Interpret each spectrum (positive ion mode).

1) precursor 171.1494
DOMINANT (70-100%): 72.045 [C3H6NO+ (C6H13N lost)]	89.071 [C3H9N2O+ (C6H10 lost)]	171.149 [C9H19N2O+ (precursor)]. MAJOR (30-70%): 86.097 [C5H12N+ (C4H7NO lost)]. MINOR (10-30%): 55.055 [C4H7+ (C5H12N2O lost)]	69.071 [C5H9+ (C4H10N2O lost)]	72.081 [C4H10N+ (C5H9NO lost)]	83.086 [C6H11+ (C3H8N2O lost)]	98.097 [C6H12N+ (C3H7NO lost)]	114.092 [C6H12NO+ (C3H7N lost)]	126.092 [C7H12NO+ (C2H7N lost)]. TRACE (0-10%): 75.056 [C2H7N2O+ (C7H12 lost)]	97.065 [C6H9O+ (C3H10N2 lost)]	143.118 [C7H15N2O+ (C2H4 lost)]	147.945	148.018.
-> Likely formula C9H18N2O ([M+H]+, ion C9H19N2O+). It comes off at 2.7 min.
Candidates for C9H18N2O [M+H]+, with the chance of each: 3-Cyclohexyl-1,1-dimethylurea, CN(C)C(=O)NC1CCCCC1: 0.23 | none of these: 0.77

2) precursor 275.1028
DOMINANT (70-100%): 229.097 [C13H13N2O2+ (CH2O2 lost)]. MAJOR (30-70%): 130.050 [C5H8NO3+ (C9H7NO lost)]	257.091. MINOR (10-30%): 112.040 [C5H6NO2+ (C9H9NO2 lost)]. TRACE (0-10%): 69.034 [C4H5O+]	86.061 [C4H8NO+ (C10H7NO3 lost)]	116.050 [C8H6N+ (C6H9NO4 lost)]	162.055 [C9H8NO2+ (C5H7NO2 lost)]	172.039 [C10H6NO2+ (C4H9NO2 lost)]	190.050 [C10H8NO3+ (C4H7NO lost)]	197.071 [C12H9N2O+ (C2H6O3 lost)]	201.066 [C11H9N2O2+ (C3H6O2 lost)]	219.077 [C11H11N2O3+ (C3H4O lost)].
-> Likely formula C14H14N2O4 ([M+H]+, ion C14H15N2O4+). It comes off at 2.8 min.

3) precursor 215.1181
DOMINANT (70-100%): 169.076 [C11H9N2+ (C2H6O lost)]	187.123 [C12H15N2+ (CO lost)]. MAJOR (30-70%): 215.118 [C13H15N2O+ (precursor)]. TRACE (0-10%): 160.112 [C11H14N+ (C2HNO lost)]	170.097 [C12H12N+ (CH3NO lost)].
-> Composition C13H15N2O+; not identified further. It comes off at 2.8 min.

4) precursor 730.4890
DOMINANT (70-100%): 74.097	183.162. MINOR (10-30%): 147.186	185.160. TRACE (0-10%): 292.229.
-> Not annotated. It comes off at 2.8 min.

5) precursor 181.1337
DOMINANT (70-100%): 153.139 [C9H17N2+ (CO lost)]. MAJOR (30-70%): 181.134 [C10H17N2O+ (precursor)]. TRACE (0-10%): 68.050 [C4H6N+ (C6H11NO lost)]	70.066 [C4H8N+ (C6H9NO lost)]	85.077 [C4H9N2+ (C6H8O lost)]	96.081 [C6H10N+ (C4H7NO lost)]	97.077 [C5H9N2+ (C5H8O lost)]	111.092 [C6H11N2+ (C4H6O lost)]	114.055	153.102 [C8H13N2O+ (C2H4 lost)].
-> Composition C10H17N2O+; not identified further. Class: Carboxylic acids and derivatives. It comes off at 2.8 min.

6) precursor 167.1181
DOMINANT (70-100%): 139.123 [C8H15N2+ (CO lost)]. MAJOR (30-70%): 68.050 [C4H6N+ (C5H9NO lost)]	84.960	167.118 [C9H15N2O+ (precursor)]. MINOR (10-30%): 70.066 [C4H8N+ (C5H7NO lost)]	72.081 [C4H10N+ (C5H5NO lost)]	139.087 [C7H11N2O+ (C2H4 lost)]. TRACE (0-10%): 102.971	107.086 [C8H11+ (CH4N2O lost)]	125.071 [C6H9N2O+ (C3H6 lost)]	149.107 [C9H13N2+ (H2O lost)]	150.092 [C9H12NO+ (NH3 lost)].
-> Composition C9H15N2O+; not identified further. It comes off at 2.8 min.

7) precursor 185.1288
DOMINANT (70-100%): 74.097 [C4H12N+ (C5H5NO2 lost)]	86.097 [C5H12N+ (C4H5NO2 lost)]. MAJOR (30-70%): 72.081 [C4H10N+ (C5H7NO2 lost)]	140.107 [C8H14NO+ (CH3NO lost)]	185.129 [C9H17N2O2+ (precursor)]. MINOR (10-30%): 57.071 [C4H9+ (C5H8N2O2 lost)]	72.045 [C3H6NO+ (C6H11NO lost)]	112.112 [C7H14N+ (C2H3NO2 lost)]	114.092 [C6H12NO+ (C3H5NO lost)]	157.134 [C8H17N2O+ (CO lost)]. TRACE (0-10%): 55.055 [C4H7+ (C5H10N2O2 lost)]	56.050 [C3H6N+ (C6H11NO2 lost)]	69.071 [C5H9+ (C4H8N2O2 lost)]	70.066 [C4H8N+ (C5H9NO2 lost)]	125.116.
-> Composition C9H17N2O2+; not identified further. Class: Carboxylic acids and derivatives. It comes off at 2.8 min.
Candidates for C9H16N2O2 [M+H]+, with the chance of each: 3-methyl-6-(2-methylpropyl)piperazine-2,5-dione, CC(C)CC1NC(=O)C(C)NC1=O: 0.16 | 3-[(2S)-Butan-2-yl]-6-methylpiperazine-2,5-dione, CCC(C)C1NC(=O)C(C)NC1=O: 0.08 | none of these: 0.76

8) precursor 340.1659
DOMINANT (70-100%): 218.129 [C12H16N3O+ (C7H6O2 lost)]. MAJOR (30-70%): 246.124 [C13H16N3O2+ (C6H6O lost)]. MINOR (10-30%): 340.167 [C19H22N3O3+ (precursor)]. TRACE (0-10%): 190.134 [C11H16N3+ (C8H6O3 lost)]	203.106.
-> Best ion formula, uncertain: C19H22N3O3+. It comes off at 2.8 min.

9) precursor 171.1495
DOMINANT (70-100%): 72.045 [C3H6NO+ (C6H13N lost)]	89.071 [C3H9N2O+ (C6H10 lost)]	171.149 [C9H19N2O+ (precursor)]. MAJOR (30-70%): 86.097 [C5H12N+ (C4H7NO lost)]. MINOR (10-30%): 55.055 [C4H7+ (C5H12N2O lost)]	69.071 [C5H9+ (C4H10N2O lost)]	72.081 [C4H10N+ (C5H9NO lost)]	83.086 [C6H11+ (C3H8N2O lost)]	97.065 [C6H9O+ (C3H10N2 lost)]	98.097 [C6H12N+ (C3H7NO lost)]	114.092 [C6H12NO+ (C3H7N lost)]	126.092 [C7H12NO+ (C2H7N lost)]. TRACE (0-10%): 75.056 [C2H7N2O+ (C7H12 lost)]	97.008	143.118 [C7H15N2O+ (C2H4 lost)]	147.945	148.019.
-> Likely formula C9H18N2O ([M+H]+, ion C9H19N2O+). It comes off at 2.9 min.
Candidates for C9H18N2O [M+H]+, with the chance of each: 3-Cyclohexyl-1,1-dimethylurea, CN(C)C(=O)NC1CCCCC1: 0.23 | none of these: 0.77

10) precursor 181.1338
DOMINANT (70-100%): 153.139 [C9H17N2+ (CO lost)]. MAJOR (30-70%): 181.134 [C10H17N2O+ (precursor)]. TRACE (0-10%): 68.050 [C4H6N+ (C6H11NO lost)]	70.066 [C4H8N+ (C6H9NO lost)]	85.077 [C4H9N2+ (C6H8O lost)]	96.081 [C6H10N+ (C4H7NO lost)]	97.076 [C5H9N2+ (C5H8O lost)]	111.092 [C6H11N2+ (C4H6O lost)]	114.056	153.102 [C8H13N2O+ (C2H4 lost)].
-> Composition C10H17N2O+; not identified further. Class: Carboxylic acids and derivatives. It comes off at 2.9 min.

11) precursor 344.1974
DOMINANT (70-100%): 91.055 [C7H7+]. MAJOR (30-70%): 84.081 [C5H10N+]	344.196 [C19H26N3O3+ (precursor)]. MINOR (10-30%): 257.128 [C15H17N2O2+ (C4H9NO lost)]. TRACE (0-10%): 60.082 [C3H10N+]	74.097 [C4H12N+]	213.102 [C13H13N2O+ (C6H13NO2 lost)]	229.133 [C14H17N2O+ (C5H9NO2 lost)].
-> Composition C19H26N3O3+; not identified further. It comes off at 2.9 min.

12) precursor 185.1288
DOMINANT (70-100%): 74.097 [C4H12N+ (C5H5NO2 lost)]	86.097 [C5H12N+ (C4H5NO2 lost)]. MAJOR (30-70%): 72.081 [C4H10N+ (C5H7NO2 lost)]	140.107 [C8H14NO+ (CH3NO lost)]	185.129 [C9H17N2O2+ (precursor)]. MINOR (10-30%): 112.113 [C7H14N+ (C2H3NO2 lost)]	114.092 [C6H12NO+ (C3H5NO lost)]	157.134 [C8H17N2O+ (CO lost)]. TRACE (0-10%): 57.071 [C4H9+ (C5H8N2O2 lost)]	69.070 [C5H9+ (C4H8N2O2 lost)]	70.066 [C4H8N+ (C5H9NO2 lost)]	72.045 [C3H6NO+ (C6H11NO lost)]	86.061 [C4H8NO+ (C5H9NO lost)].
-> Composition C9H17N2O2+; not identified further. Class: Carboxylic acids and derivatives. It comes off at 2.9 min.
Candidates for C9H16N2O2 [M+H]+, with the chance of each: 3-methyl-6-(2-methylpropyl)piperazine-2,5-dione, CC(C)CC1NC(=O)C(C)NC1=O: 0.16 | 3-[(2S)-Butan-2-yl]-6-methylpiperazine-2,5-dione, CCC(C)C1NC(=O)C(C)NC1=O: 0.08 | none of these: 0.76

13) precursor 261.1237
DOMINANT (70-100%): 70.066 [C4H8N+ pyrrolinium (proline/pyrrolidine immonium)]	136.076 [C8H10NO+ tyrosine immonium]. MAJOR (30-70%): 107.050 [C7H7O+ hydroxybenzyl]	261.123 [C14H17N2O3+ (precursor)]. MINOR (10-30%): 98.061 [C5H8NO+ (C9H9NO2 lost)]	120.081	155.082 [C7H11N2O2+ (C7H6O lost)]. TRACE (0-10%): 86.097	113.071 [C5H9N2O+ (C9H8O2 lost)]	147.044 [C9H7O2+ (C5H10N2O lost)]	154.074	215.119	233.129 [C13H17N2O2+ (CO lost)].
-> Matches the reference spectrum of cyclo(tyrosyl-prolyl). Formula C14H16N2O3, ion [M+H]+, structure O=C1C(Cc2ccc(O)cc2)N=C(O)C2CCCN12. A positional isomer or stereoisomer could give the same spectrum. Belongs to Organic acids and derivatives / Carboxylic acids and derivatives. It comes off at 2.9 min.

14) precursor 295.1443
DOMINANT (70-100%): 121.065 [C8H9O+ (C10H10N2O lost)]	130.065 [C9H8N+ (C9H11NO2 lost)]. MINOR (10-30%): 120.081 [C8H10N+ (C10H9NO2 lost)]	138.091 [C8H12NO+ (C10H7NO lost)]	295.143 [C18H19N2O2+ (precursor)]. TRACE (0-10%): 74.097 [C4H12N+]	132.081 [C9H10N+ (C9H9NO2 lost)]	176.070 [C10H10NO2+ (C8H9N lost)]	221.106	267.148	277.133 [C18H17N2O+ (H2O lost)].
-> Composition C18H19N2O2+; not identified further. Class: Indoles and derivatives. It comes off at 2.9 min.

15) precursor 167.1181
DOMINANT (70-100%): 68.050 [C4H6N+ (C5H9NO lost)]	84.960	139.123 [C8H15N2+ (CO lost)]. MAJOR (30-70%): 72.081 [C4H10N+ (C5H5NO lost)]	167.118 [C9H15N2O+ (precursor)]. MINOR (10-30%): 70.066 [C4H8N+ (C5H7NO lost)]	102.971	139.087 [C7H11N2O+ (C2H4 lost)]. TRACE (0-10%): 84.081 [C5H10N+ (C4H5NO lost)]	125.071 [C6H9N2O+ (C3H6 lost)]	149.108 [C9H13N2+ (H2O lost)].
-> Composition C9H15N2O+; not identified further. It comes off at 2.9 min.

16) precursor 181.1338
DOMINANT (70-100%): 153.139 [C9H17N2+ (CO lost)]. MAJOR (30-70%): 181.134 [C10H17N2O+ (precursor)]. TRACE (0-10%): 68.050 [C4H6N+ (C6H11NO lost)]	70.066 [C4H8N+ (C6H9NO lost)]	85.077 [C4H9N2+ (C6H8O lost)]	96.081 [C6H10N+ (C4H7NO lost)]	97.076 [C5H9N2+ (C5H8O lost)]	111.092 [C6H11N2+ (C4H6O lost)]	153.102 [C8H13N2O+ (C2H4 lost)].
-> Composition C10H17N2O+; not identified further. Class: Carboxylic acids and derivatives. It comes off at 3.0 min.

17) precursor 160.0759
DOMINANT (70-100%): 160.075 [C10H10NO+ (precursor)]. MAJOR (30-70%): 118.065 [C8H8N+ (C2H2O lost)]. TRACE (0-10%): 104.050 [C7H6N+ (C3H4O lost)]	113.964	131.975	132.044 [C8H6NO+ (C2H4 lost)]	132.081 [C9H10N+ (CO lost)]	142.065 [C10H8N+ (H2O lost)].
-> Likely formula C10H9NO ([M+H]+, ion C10H10NO+). It comes off at 3.0 min.
Candidates for C10H9NO [M+H]+, with the chance of each: 3-Acetylindole, CC(=O)c1c[nH]c2ccccc12: 0.15 | Indole-3-acetaldehyde, O=CCc1c[nH]c2ccccc12: 0.07 | none of these: 0.78

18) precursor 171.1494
DOMINANT (70-100%): 72.045 [C3H6NO+ (C6H13N lost)]	89.072 [C3H9N2O+ (C6H10 lost)]	171.149 [C9H19N2O+ (precursor)]. MAJOR (30-70%): 86.097 [C5H12N+ (C4H7NO lost)]. MINOR (10-30%): 69.071 [C5H9+ (C4H10N2O lost)]	72.081 [C4H10N+ (C5H9NO lost)]	83.086 [C6H11+ (C3H8N2O lost)]	98.097 [C6H12N+ (C3H7NO lost)]	114.092 [C6H12NO+ (C3H7N lost)]	126.091 [C7H12NO+ (C2H7N lost)]. TRACE (0-10%): 55.055 [C4H7+ (C5H12N2O lost)]	75.056 [C2H7N2O+ (C7H12 lost)]	97.065 [C6H9O+ (C3H10N2 lost)]	143.118 [C7H15N2O+ (C2H4 lost)]	147.945	148.018.
-> Likely formula C9H18N2O ([M+H]+, ion C9H19N2O+). It comes off at 3.0 min.
Candidates for C9H18N2O [M+H]+, with the chance of each: 3-Cyclohexyl-1,1-dimethylurea, CN(C)C(=O)NC1CCCCC1: 0.23 | none of these: 0.77

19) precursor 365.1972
DOMINANT (70-100%): 365.197 [C21H25N4O2+ (precursor)]. MINOR (10-30%): 70.066 [C4H8N+]	185.108 [C12H13N2+ (C9H12N2O2 lost)]	197.107 [C13H13N2+ (C8H12N2O2 lost)]	240.150 [C15H18N3+ (C6H7NO2 lost)]. TRACE (0-10%): 74.097 [C4H12N+]	121.064	151.087 [C8H11N2O+]	153.102 [C8H13N2O+]	172.099 [C11H12N2+•]	207.150 [C12H19N2O+ (C9H6N2O lost)]	220.109 [C11H14N3O2+ (C10H11N lost)]	220.131 [C11H16N4O+•]	221.113	223.123 [C15H15N2+ (C6H10N2O2 lost)]	250.134 [C16H16N3+ (C5H9NO2 lost)]	251.118 [C16H15N2O+ (C5H10N2O lost)]	268.143	302.166 [C20H20N3+ (CH5NO2 lost)]	319.192 [C20H23N4+ (CH2O2 lost)]	340.181	347.186 [C21H23N4O+ (H2O lost)].
-> Likely formula C21H24N4O2 ([M+H]+, ion C21H25N4O2+). It comes off at 3.0 min.

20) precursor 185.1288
DOMINANT (70-100%): 74.097 [C4H12N+ (C5H5NO2 lost)]	86.097 [C5H12N+ (C4H5NO2 lost)]. MAJOR (30-70%): 72.081 [C4H10N+ (C5H7NO2 lost)]	112.112 [C7H14N+ (C2H3NO2 lost)]	140.107 [C8H14NO+ (CH3NO lost)]	185.128 [C9H17N2O2+ (precursor)]. MINOR (10-30%): 72.045 [C3H6NO+ (C6H11NO lost)]	114.092 [C6H12NO+ (C3H5NO lost)]	157.134 [C8H17N2O+ (CO lost)]. TRACE (0-10%): 57.071 [C4H9+ (C5H8N2O2 lost)]	69.070 [C5H9+ (C4H8N2O2 lost)]	70.066 [C4H8N+ (C5H9NO2 lost)].
-> Composition C9H17N2O2+; not identified further. Class: Carboxylic acids and derivatives. It comes off at 3.0 min.
Candidates for C9H16N2O2 [M+H]+, with the chance of each: 3-methyl-6-(2-methylpropyl)piperazine-2,5-dione, CC(C)CC1NC(=O)C(C)NC1=O: 0.16 | 3-[(2S)-Butan-2-yl]-6-methylpiperazine-2,5-dione, CCC(C)C1NC(=O)C(C)NC1=O: 0.08 | none of these: 0.76

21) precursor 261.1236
DOMINANT (70-100%): 70.066 [C4H8N+ (C10H9NO3 lost)]	136.076 [C8H10NO+ (C6H7NO2 lost)]. MAJOR (30-70%): 214.056	261.124 [C14H17N2O3+ (precursor)]. MINOR (10-30%): 98.061 [C5H8NO+ (C9H9NO2 lost)]	107.050 [C7H7O+ (C7H10N2O2 lost)]	120.081 [C8H10N+ (C6H7NO3 lost)]	155.082 [C7H11N2O2+ (C7H6O lost)]	246.028. TRACE (0-10%): 86.097 [C5H12N+ (C9H5NO3 lost)]	113.071 [C5H9N2O+ (C9H8O2 lost)]	119.049 [C8H7O+ (C6H10N2O2 lost)]	147.044 [C9H7O2+ (C5H10N2O lost)]	154.074	215.119 [C13H15N2O+ (CH2O2 lost)]	233.128 [C13H17N2O2+ (CO lost)].
-> cyclo(tyrosyl-prolyl), O=C1NC(Cc2ccc(O)cc2)C(=O)N2CCCC12 or a close isomer (C14H16N2O3, [M+H]+). Class: Carboxylic acids and derivatives. It comes off at 3.0 min.
Candidates for C14H16N2O3 [M+H]+, with the chance of each: cyclo(tyrosyl-prolyl), O=C1NC(Cc2ccc(O)cc2)C(=O)N2CCCC12: 1.00 | none of these: 0.00

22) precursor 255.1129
DOMINANT (70-100%): 237.102 [C15H13N2O+ (H2O lost)]. MINOR (10-30%): 238.086 [C15H12NO2+ (NH3 lost)]	255.113 [C15H15N2O2+ (precursor)]. TRACE (0-10%): 195.077.
-> Composition C15H15N2O2+; not identified further. It comes off at 3.0 min.
Candidates for C15H14N2O2 [M+H]+, with the chance of each: 2-(3-aminopropyl)benzo[de]isoquinoline-1,3-dione, NCCCN1C(=O)c2cccc3cccc(c23)C1=O: 0.07 | 3-[2-(1H-indol-3-yl)-2-oxoethylidene]piperidin-2-one, O=C1NCCCC1=CC(=O)c1c[nH]c2ccccc12: 0.06 | none of these: 0.87

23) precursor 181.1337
DOMINANT (70-100%): 153.139 [C9H17N2+ (CO lost)]. MAJOR (30-70%): 181.134 [C10H17N2O+ (precursor)]. TRACE (0-10%): 68.050 [C4H6N+ (C6H11NO lost)]	70.066 [C4H8N+ (C6H9NO lost)]	85.077 [C4H9N2+ (C6H8O lost)]	96.081 [C6H10N+ (C4H7NO lost)]	97.077 [C5H9N2+ (C5H8O lost)]	111.092 [C6H11N2+ (C4H6O lost)]	153.102 [C8H13N2O+ (C2H4 lost)].
-> Composition C10H17N2O+; not identified further. Class: Carboxylic acids and derivatives. It comes off at 3.1 min.

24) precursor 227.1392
DOMINANT (70-100%): 86.097 [C5H12N+ (C6H7NO3 lost)]. MINOR (10-30%): 86.061 [C4H8NO+ (C7H11NO2 lost)]	100.113 [C6H14N+ (C5H5NO3 lost)]	114.055 [C5H8NO2+ (C6H11NO lost)]	114.092 [C6H12NO+ (C5H7NO2 lost)]	217.231	227.139 [C11H19N2O3+ (precursor)]. TRACE (0-10%): 70.066 [C4H8N+ (C7H11NO3 lost)]	130.066 [C9H8N+ (C2H11NO3 lost)]	154.159	181.133 [C10H17N2O+ (CH2O2 lost)]	182.154.
-> Likely formula C11H18N2O3 ([M+H]+, ion C11H19N2O3+). Class: Carboxylic acids and derivatives. It comes off at 3.1 min.
Candidates for C11H18N2O3 [M+H]+, with the chance of each: cyclo(L-Leu-L-4-Hyp), CC(C)CC1NC(=O)C2CC(O)CN2C1=O: 0.15 | CC(C)CC1NC(=O)C2C(O)CCN2C1=O: 0.11 | CCC(C)C1NC(=O)C2CC(O)CN2C1=O: 0.06 | CCC(C)C1NC(=O)C2C(O)CCN2C1=O: 0.04 | CC(C)CC1N=C(O)C2CCC(O)N2C1=O: 0.03 | none of these: 0.61

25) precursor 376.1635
DOMINANT (70-100%): 185.071 [C11H9N2O+ (C9H14NNaO2 lost)]	213.066 [C12H9N2O2+ (C8H14NNaO lost)]. MAJOR (30-70%): 116.071 [C5H10NO2+]	376.166 [C20H23N3NaO3+ (precursor)]. MINOR (10-30%): 70.066 [C4H8N+]	74.097 [C4H12N+]	120.081 [C8H10N+]	121.065 [C8H9O+]	200.071 [C12H10NO2+ (C8H13N2NaO lost)]	213.102 [C13H13N2O+ (C7H10NNaO2 lost)]	231.112 [C11H16N2NaO2+ (C9H7NO lost)]	233.129 [C13H17N2O2+ (C7H6NNaO lost)]	330.123. TRACE (0-10%): 55.952	215.117	241.098 [C14H13N2O2+ (C6H10NNaO lost)].
-> Composition C20H23N3NaO3+; not identified further. Another ion of the same compound would help confirm this. It comes off at 3.1 min.

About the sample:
Source: Bacillus subtilis
Treatment: untreated control
Data set: ChemProp2-Xenobiotic Metabolism
